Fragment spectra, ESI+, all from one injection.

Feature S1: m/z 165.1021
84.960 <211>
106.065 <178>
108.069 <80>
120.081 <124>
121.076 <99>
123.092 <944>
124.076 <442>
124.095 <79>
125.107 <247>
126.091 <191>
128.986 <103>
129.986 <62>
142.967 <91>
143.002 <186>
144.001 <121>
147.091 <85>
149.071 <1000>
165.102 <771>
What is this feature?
The ion is C9H13N2O+. Observed at 0.5 min.
Peak assignments: 165.102: C9H13N2O+ precursor | 149.071: C8H9N2O+ (loss of CH4) | 147.091: C9H11N2+ (loss of H2O) | 126.091: C7H12NO+ (loss of C2HN) | 124.076: C7H10NO+ (loss of C2H3N) | 123.092: C7H11N2+ (loss of C2H2O) | 121.076: C7H9N2+ (loss of C2H4O) | 120.081: C8H10N+ (loss of CH3NO) | 106.065: C7H8N+ (loss of C2H5NO)

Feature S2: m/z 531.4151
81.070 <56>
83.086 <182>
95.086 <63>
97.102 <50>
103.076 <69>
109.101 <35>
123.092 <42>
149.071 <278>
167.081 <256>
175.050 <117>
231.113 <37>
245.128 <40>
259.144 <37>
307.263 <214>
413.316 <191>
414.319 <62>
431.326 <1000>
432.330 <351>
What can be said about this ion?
C32H55N2O4+; most likely C32H54N2O4 as [M+H]+. No structure assigned. Observed at 8.4 min.
Peak assignments: 431.326: C26H43N2O3+ | 413.316: C26H41N2O2+ | 175.050: C9H7N2O2+ | 167.081: C8H11N2O2+ | 149.071: C8H9N2O+ | 123.092: C7H11N2+ | 103.076: C5H11O2+ | 97.102: C7H13+ | 95.086: C7H11+ | 83.086: C6H11+ | 81.070: C6H9+

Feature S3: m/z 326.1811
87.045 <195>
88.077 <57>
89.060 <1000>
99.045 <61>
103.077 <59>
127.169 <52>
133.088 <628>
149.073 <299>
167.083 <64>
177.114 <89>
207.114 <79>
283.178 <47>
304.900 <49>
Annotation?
The ion is C13H28NO8+. Observed at 1.7 min.
Peak assignments: 283.178: C12H27O7+ (loss of HNCO) | 177.114: C8H17O4+ | 103.077: C5H11O2+ | 99.045: C5H7O2+ | 89.060: C4H9O2+ | 88.077: C4H10NO+ | 87.045: C4H7O2+

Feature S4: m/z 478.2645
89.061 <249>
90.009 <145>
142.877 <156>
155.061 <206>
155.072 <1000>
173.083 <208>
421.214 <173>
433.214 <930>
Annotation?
The ion is C20H41NNaO10+. Another ion of the same compound would help confirm this. Observed at 2.7 min.
Peak assignments: 89.061: C4H9O2+

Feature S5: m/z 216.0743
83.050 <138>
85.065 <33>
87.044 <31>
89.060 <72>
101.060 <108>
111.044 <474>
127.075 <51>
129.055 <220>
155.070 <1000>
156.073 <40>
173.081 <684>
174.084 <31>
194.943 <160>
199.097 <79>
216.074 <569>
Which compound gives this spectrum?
The ion is C9H11N3NaO2+. Another ion of the same compound would help confirm this. Observed at 1.1 min.
Peak assignments: 216.074: C9H11N3NaO2+ precursor | 127.075: C7H11O2+ (loss of C2N3Na) | 111.044: C6H7O2+ | 101.060: C5H9O2+ | 83.050: C5H7O+

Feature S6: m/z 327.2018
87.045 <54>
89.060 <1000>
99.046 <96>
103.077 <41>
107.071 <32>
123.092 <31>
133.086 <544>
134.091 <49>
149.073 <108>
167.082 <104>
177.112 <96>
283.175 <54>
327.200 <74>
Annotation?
The ion is C14H31O8+. Class: Organooxygen compounds. Observed at 1.8 min.
Peak assignments: 327.200: C14H31O8+ precursor | 283.175: C12H27O7+ (loss of C2H4O) | 177.112: C8H17O4+ | 103.077: C5H11O2+ | 99.046: C5H7O2+ | 89.060: C4H9O2+ | 87.045: C4H7O2+

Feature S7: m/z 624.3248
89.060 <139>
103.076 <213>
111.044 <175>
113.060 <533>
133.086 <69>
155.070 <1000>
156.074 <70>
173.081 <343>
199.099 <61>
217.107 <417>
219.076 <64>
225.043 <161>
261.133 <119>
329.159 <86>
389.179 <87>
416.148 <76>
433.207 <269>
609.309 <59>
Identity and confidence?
Unknown. Observed at 4.6 min.

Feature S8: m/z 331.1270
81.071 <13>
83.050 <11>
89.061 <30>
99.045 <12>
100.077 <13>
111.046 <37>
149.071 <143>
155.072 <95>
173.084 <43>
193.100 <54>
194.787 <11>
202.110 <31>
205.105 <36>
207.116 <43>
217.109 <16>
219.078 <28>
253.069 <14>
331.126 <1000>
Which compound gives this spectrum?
The ion is C15H20N2NaO5+. Another ion of the same compound would help confirm this. Observed at 3.5 min.
Peak assignments: 331.126: C15H20N2NaO5+ precursor | 217.109: C10H17O5+ | 149.071: C8H9N2O+ | 111.046: C6H7O2+ | 100.077: C5H10NO+ | 99.045: C5H7O2+ | 89.061: C4H9O2+ | 83.050: C5H7O+ | 81.071: C6H9+

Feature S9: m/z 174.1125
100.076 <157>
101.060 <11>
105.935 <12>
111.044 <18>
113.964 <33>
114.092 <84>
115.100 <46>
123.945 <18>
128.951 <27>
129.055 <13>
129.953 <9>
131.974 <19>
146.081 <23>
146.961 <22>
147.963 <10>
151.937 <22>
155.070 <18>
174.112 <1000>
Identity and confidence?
The ion is C8H16NO3+. Observed at 0.4 min.
Peak assignments: 174.112: C8H16NO3+ precursor | 146.081: C6H12NO3+ (loss of C2H4) | 129.055: C6H9O3+ (loss of C2H7N) | 114.092: C6H12NO+ (loss of C2H4O2) | 111.044: C6H7O2+ (loss of C2H9NO) | 101.060: C5H9O2+ (loss of C3H7NO) | 100.076: C5H10NO+ (loss of C3H6O2)

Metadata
Organism: Homo sapiens
Instrument: Q Exactive
Study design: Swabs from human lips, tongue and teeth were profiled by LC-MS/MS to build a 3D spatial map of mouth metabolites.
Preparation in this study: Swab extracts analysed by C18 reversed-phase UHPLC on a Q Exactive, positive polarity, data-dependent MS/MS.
Method: C18 RP-UHPLC, Q Exactive, positive mode
Material: mouth swab
Study: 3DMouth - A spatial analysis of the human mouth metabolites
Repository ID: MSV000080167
